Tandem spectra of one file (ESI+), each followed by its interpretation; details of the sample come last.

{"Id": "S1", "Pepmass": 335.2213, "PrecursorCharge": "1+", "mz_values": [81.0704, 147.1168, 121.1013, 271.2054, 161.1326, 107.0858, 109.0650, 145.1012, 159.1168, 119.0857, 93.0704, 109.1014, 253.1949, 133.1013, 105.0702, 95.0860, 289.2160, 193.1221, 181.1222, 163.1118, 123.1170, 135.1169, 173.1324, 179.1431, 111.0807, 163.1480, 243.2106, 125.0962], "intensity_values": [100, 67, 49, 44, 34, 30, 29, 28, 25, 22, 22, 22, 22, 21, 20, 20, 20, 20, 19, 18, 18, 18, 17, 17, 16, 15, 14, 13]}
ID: Likely formula C20H30O4 ([M+H]+, ion C20H31O4+). Eluted at 7.7 min.
Peak formulas, by exact mass: m/z 81.0704 C6H9+ | m/z 93.0704 C7H9+ | m/z 95.0860 C7H11+ | m/z 105.0702 C8H9+ | m/z 107.0858 C8H11+ | m/z 109.0650 C7H9O+ | m/z 109.1014 C8H13+ | m/z 111.0807 C7H11O+ | m/z 119.0857 C9H11+ | m/z 123.1170 C9H15+ | m/z 125.0962 C8H13O+ | m/z 135.1169 C10H15+ | m/z 161.1326 C12H17+ | m/z 163.1118 C11H15O+ | m/z 163.1480 C12H19+ | m/z 173.1324 C13H17+ | m/z 179.1431 C12H19O+ | m/z 181.1222 C11H17O2+ | m/z 193.1221 C12H17O2+ | m/z 243.2106 C18H27+ (C2H4O4 lost) | m/z 253.1949 C19H25+ (CH6O4 lost) | m/z 271.2054 C19H27O+ (CH2O2 + H2O lost) | m/z 289.2160 C19H29O2+ (CH2O2 lost)
Chance of each structure for C20H30O4 [M+H]+: 13% C=CC1(C)CC(O)C2(CCC3C(C)(C(=O)O)CCCC3(C)C2=O)C1 | 6% CC1(C(=O)O)CCCC2(C)C3CCC4CC3(CCC12)CC4C(=O)O | 5% CC(C)C1=CC23CCC4C(C)(C(=O)O)CCCC4(C)C2CC1OO3 | 4% CC1C(=O)C23CCC4C(C)(C(=O)O)CCCC4(C)C2(O)CCC1C3 | 3% Agathic acid, C=C1CCC2C(C)(C(=O)O)CCCC2(C)C1CCC(C)=CC(=O)O | 69% something else

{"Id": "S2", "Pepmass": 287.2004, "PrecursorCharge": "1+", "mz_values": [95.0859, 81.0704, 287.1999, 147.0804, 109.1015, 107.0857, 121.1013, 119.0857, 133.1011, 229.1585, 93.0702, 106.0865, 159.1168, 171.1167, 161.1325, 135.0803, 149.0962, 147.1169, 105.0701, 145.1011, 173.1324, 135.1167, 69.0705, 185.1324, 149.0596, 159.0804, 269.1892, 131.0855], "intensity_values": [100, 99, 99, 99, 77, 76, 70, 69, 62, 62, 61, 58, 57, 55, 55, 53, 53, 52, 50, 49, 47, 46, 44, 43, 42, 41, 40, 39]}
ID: Composition C19H27O2+; not identified further. Eluted at 7.8 min.
Peak formulas, by exact mass: m/z 69.0705 C5H9+ | m/z 81.0704 C6H9+ | m/z 93.0702 C7H9+ | m/z 95.0859 C7H11+ | m/z 105.0701 C8H9+ | m/z 107.0857 C8H11+ | m/z 109.1015 C8H13+ | m/z 119.0857 C9H11+ | m/z 135.0803 C9H11O+ | m/z 135.1167 C10H15+ | m/z 147.0804 C10H11O+ | m/z 149.0596 C9H9O2+ | m/z 149.0962 C10H13O+ | m/z 159.0804 C11H11O+ | m/z 161.1325 C12H17+ | m/z 171.1167 C13H15+ | m/z 173.1324 C13H17+ | m/z 185.1324 C14H17+ | m/z 229.1585 C16H21O+ (C3H6O lost) | m/z 287.1999 C19H27O2+ precursor

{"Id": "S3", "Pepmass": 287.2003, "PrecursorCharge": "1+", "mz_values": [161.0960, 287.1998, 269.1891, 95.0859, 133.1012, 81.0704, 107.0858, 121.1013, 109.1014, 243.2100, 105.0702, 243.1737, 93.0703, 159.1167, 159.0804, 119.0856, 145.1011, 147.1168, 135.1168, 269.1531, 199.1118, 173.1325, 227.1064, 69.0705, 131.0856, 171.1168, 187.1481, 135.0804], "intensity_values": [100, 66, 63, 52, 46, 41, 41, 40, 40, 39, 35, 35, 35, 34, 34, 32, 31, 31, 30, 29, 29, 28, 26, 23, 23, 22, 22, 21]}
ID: Composition C19H27O2+; not identified further. Eluted at 7.7 min.
Peak formulas, by exact mass: m/z 69.0705 C5H9+ | m/z 81.0704 C6H9+ | m/z 93.0703 C7H9+ | m/z 95.0859 C7H11+ | m/z 105.0702 C8H9+ | m/z 107.0858 C8H11+ | m/z 109.1014 C8H13+ | m/z 119.0856 C9H11+ | m/z 135.0804 C9H11O+ | m/z 135.1168 C10H15+ | m/z 159.0804 C11H11O+ | m/z 161.0960 C11H13O+ | m/z 171.1168 C13H15+ | m/z 173.1325 C13H17+ | m/z 187.1481 C14H19+ | m/z 199.1118 C14H15O+ (C5H12O lost) | m/z 243.1737 C17H23O+ (C2H4O lost) | m/z 287.1998 C19H27O2+ precursor

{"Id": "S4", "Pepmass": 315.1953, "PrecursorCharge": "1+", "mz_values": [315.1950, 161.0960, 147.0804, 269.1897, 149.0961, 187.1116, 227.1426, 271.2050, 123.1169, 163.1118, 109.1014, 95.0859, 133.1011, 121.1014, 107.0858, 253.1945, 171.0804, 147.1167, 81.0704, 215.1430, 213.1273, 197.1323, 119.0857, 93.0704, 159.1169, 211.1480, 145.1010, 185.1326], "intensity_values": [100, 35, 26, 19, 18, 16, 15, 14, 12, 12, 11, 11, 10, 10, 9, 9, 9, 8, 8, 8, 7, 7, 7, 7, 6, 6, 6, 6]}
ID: Composition C20H27O3+; not identified further. Eluted at 7.8 min.
Peak formulas, by exact mass: m/z 81.0704 C6H9+ | m/z 93.0704 C7H9+ | m/z 95.0859 C7H11+ | m/z 107.0858 C8H11+ | m/z 109.1014 C8H13+ | m/z 119.0857 C9H11+ | m/z 123.1169 C9H15+ | m/z 147.0804 C10H11O+ | m/z 149.0961 C10H13O+ | m/z 161.0960 C11H13O+ | m/z 163.1118 C11H15O+ | m/z 171.0804 C12H11O+ | m/z 185.1326 C14H17+ | m/z 187.1116 C13H15O+ | m/z 197.1323 C15H17+ | m/z 211.1480 C16H19+ | m/z 213.1273 C15H17O+ | m/z 215.1430 C15H19O+ | m/z 227.1426 C16H19O+ (C4H8O2 lost) | m/z 253.1945 C19H25+ (CH2O3 lost) | m/z 269.1897 C19H25O+ (CH2O2 lost) | m/z 315.1950 C20H27O3+ precursor
Chance of each structure for C20H26O3 [M+H]+: 6% 12-Oxograndiflorenic acid, C=C1CC23CCC4C(C)(C(=O)O)CCCC4(C)C2=CC(=O)C1C3 | 5% CC(C)c1ccc2c(c1)C(=O)CC1C(C)(C(=O)O)CCCC21C | 5% C=CC1(C)C=C2CCC3C(C)(C(=O)O)CCCC3(C)C2=CC1=O (in silico) | 84% something else

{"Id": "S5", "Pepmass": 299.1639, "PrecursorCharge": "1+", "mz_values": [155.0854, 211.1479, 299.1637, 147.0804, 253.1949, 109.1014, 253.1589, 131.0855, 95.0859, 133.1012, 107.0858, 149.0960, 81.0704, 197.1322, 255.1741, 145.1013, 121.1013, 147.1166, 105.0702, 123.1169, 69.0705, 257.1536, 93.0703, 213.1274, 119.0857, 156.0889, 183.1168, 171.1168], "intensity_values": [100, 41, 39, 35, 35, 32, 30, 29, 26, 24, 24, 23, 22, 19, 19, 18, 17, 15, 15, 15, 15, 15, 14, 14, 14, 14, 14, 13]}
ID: Composition C19H23O3+; not identified further. Eluted at 7.7 min.
Peak formulas, by exact mass: m/z 69.0705 C5H9+ | m/z 81.0704 C6H9+ | m/z 93.0703 C7H9+ | m/z 95.0859 C7H11+ | m/z 105.0702 C8H9+ | m/z 107.0858 C8H11+ | m/z 109.1014 C8H13+ | m/z 119.0857 C9H11+ | m/z 123.1169 C9H15+ | m/z 147.0804 C10H11O+ | m/z 149.0960 C10H13O+ | m/z 155.0854 C12H11+ | m/z 171.1168 C13H15+ | m/z 183.1168 C14H15+ | m/z 197.1322 C15H17+ | m/z 211.1479 C16H19+ (C3H4O3 lost) | m/z 213.1274 C15H17O+ (C4H6O2 lost) | m/z 253.1589 C18H21O+ (CH2O2 lost) | m/z 255.1741 C18H23O+ (CO2 lost) | m/z 257.1536 C17H21O2+ (C2H2O lost) | m/z 299.1637 C19H23O3+ precursor

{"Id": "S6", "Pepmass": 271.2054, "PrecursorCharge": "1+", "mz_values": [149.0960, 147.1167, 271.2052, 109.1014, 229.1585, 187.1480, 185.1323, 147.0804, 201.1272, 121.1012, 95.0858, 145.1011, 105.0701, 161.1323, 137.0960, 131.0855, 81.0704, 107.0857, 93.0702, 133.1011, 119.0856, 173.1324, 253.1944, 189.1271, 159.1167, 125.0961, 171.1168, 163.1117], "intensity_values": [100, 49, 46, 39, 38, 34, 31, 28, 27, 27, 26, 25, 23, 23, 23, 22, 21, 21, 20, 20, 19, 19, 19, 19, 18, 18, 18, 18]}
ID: Composition C19H27O+; not identified further. Eluted at 7.7 min.
Peak formulas, by exact mass: m/z 81.0704 C6H9+ | m/z 93.0702 C7H9+ | m/z 95.0858 C7H11+ | m/z 105.0701 C8H9+ | m/z 107.0857 C8H11+ | m/z 109.1014 C8H13+ | m/z 119.0856 C9H11+ | m/z 125.0961 C8H13O+ | m/z 137.0960 C9H13O+ | m/z 147.0804 C10H11O+ | m/z 149.0960 C10H13O+ | m/z 161.1323 C12H17+ | m/z 163.1117 C11H15O+ | m/z 171.1168 C13H15+ | m/z 173.1324 C13H17+ (C6H10O lost) | m/z 185.1323 C14H17+ (C5H10O lost) | m/z 187.1480 C14H19+ (C5H8O lost) | m/z 189.1271 C13H17O+ (C6H10 lost) | m/z 201.1272 C14H17O+ (C5H10 lost) | m/z 229.1585 C16H21O+ (C3H6 lost) | m/z 271.2052 C19H27O+ precursor

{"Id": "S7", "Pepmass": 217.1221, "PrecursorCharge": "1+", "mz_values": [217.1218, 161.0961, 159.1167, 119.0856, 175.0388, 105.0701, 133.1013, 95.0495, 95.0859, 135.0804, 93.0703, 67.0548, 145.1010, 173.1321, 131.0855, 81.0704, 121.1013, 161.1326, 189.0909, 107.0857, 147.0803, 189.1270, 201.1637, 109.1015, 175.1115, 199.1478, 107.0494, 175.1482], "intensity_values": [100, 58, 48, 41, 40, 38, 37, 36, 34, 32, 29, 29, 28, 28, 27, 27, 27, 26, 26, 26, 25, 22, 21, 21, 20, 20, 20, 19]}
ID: Composition C14H17O2+; not identified further. Eluted at 7.6 min.
Peak formulas, by exact mass: m/z 67.0548 C5H7+ | m/z 81.0704 C6H9+ | m/z 93.0703 C7H9+ | m/z 95.0495 C6H7O+ | m/z 95.0859 C7H11+ | m/z 105.0701 C8H9+ | m/z 107.0494 C7H7O+ | m/z 107.0857 C8H11+ | m/z 109.1015 C8H13+ | m/z 119.0856 C9H11+ (C5H6O2 lost) | m/z 135.0804 C9H11O+ (C5H6O lost) | m/z 147.0803 C10H11O+ (C4H6O lost) | m/z 161.0961 C11H13O+ (C3H4O lost) | m/z 161.1326 C12H17+ (C2O2 lost) | m/z 173.1321 C13H17+ (CO2 lost) | m/z 175.1115 C12H15O+ (C2H2O lost) | m/z 189.0909 C12H13O2+ (C2H4 lost) | m/z 189.1270 C13H17O+ (CO lost) | m/z 217.1218 C14H17O2+ precursor

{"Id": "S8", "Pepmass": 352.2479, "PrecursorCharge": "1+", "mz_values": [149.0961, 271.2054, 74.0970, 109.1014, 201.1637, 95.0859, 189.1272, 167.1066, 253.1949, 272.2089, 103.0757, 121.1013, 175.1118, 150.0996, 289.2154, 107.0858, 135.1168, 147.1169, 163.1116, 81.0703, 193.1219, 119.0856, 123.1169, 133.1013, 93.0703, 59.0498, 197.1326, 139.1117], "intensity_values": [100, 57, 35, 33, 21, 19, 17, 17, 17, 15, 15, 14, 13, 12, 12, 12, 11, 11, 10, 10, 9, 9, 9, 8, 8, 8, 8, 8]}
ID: Composition C20H34NO4+; not identified further. Likely class: Prenol lipids. Eluted at 7.7 min.
Peak formulas, by exact mass: m/z 59.0498 C3H7O+ | m/z 81.0703 C6H9+ | m/z 93.0703 C7H9+ | m/z 95.0859 C7H11+ | m/z 103.0757 C5H11O2+ | m/z 107.0858 C8H11+ | m/z 109.1014 C8H13+ | m/z 119.0856 C9H11+ | m/z 123.1169 C9H15+ | m/z 135.1168 C10H15+ | m/z 139.1117 C9H15O+ | m/z 149.0961 C10H13O+ | m/z 163.1116 C11H15O+ | m/z 167.1066 C10H15O2+ | m/z 175.1118 C12H15O+ | m/z 189.1272 C13H17O+ | m/z 193.1219 C12H17O2+ | m/z 201.1637 C15H21+ | m/z 253.1949 C19H25+ (CH9NO4 lost) | m/z 271.2054 C19H27O+ (CH7NO3 lost)

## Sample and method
Source given for the study: environmental samples
Instrument: Q Exactive HF
Preparation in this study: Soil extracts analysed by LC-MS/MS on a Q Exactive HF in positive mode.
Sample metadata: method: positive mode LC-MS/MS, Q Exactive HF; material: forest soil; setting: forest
Title: Tuebingen Forest Soil Meta-Metabolome
Tags: Soil, Meta-Metabolome
Accession: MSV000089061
